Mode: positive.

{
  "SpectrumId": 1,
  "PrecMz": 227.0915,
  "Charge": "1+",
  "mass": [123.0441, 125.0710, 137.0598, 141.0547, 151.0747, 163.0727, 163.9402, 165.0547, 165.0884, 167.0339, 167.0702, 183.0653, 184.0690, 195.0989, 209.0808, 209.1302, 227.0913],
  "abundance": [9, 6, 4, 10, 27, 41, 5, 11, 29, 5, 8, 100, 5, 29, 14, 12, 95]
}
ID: Ion C11H15O5+, likely [M+H]+ of C11H14O5; structure open. Retention time: 1.0 min.
Annotated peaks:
  227.0913 C11H15O5+ (precursor)
  209.0808 C11H13O4+ loss of H2O
  183.0653 C9H11O4+ loss of C2H4O
  167.0702 C9H11O3+ loss of C2H4O2
  167.0339 C8H7O4+ loss of C3H8O
  165.0547 C9H9O3+ loss of C2H6O2
  151.0747 C9H11O2+ loss of C2H4O3
  141.0547 C7H9O3+ loss of C4H6O2
  137.0598 C8H9O2+ loss of C3H6O3
  123.0441 C7H7O2+
Candidates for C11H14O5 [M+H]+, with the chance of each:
  pyrenocine B, COc1cc(=O)oc(C)c1C(=O)CC(C)O, p=0.31
  Isochlamydosporol, COc1cc(=O)oc2c1C(O)OC(C)C2C, p=0.08
  none of these, p=0.61

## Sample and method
Organism: Alternaria
Instrument: Q Exactive
Study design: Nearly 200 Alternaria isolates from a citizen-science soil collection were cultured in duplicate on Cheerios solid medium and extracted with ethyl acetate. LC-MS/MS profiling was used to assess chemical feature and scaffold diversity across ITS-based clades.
Material: fungal culture extract
Extract: ethyl acetate
Time: 3 weeks
Method: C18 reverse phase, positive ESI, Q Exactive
Study: Chemical and Genetic Fungal Diversity
Keywords: LCMS, ALTERNARIA
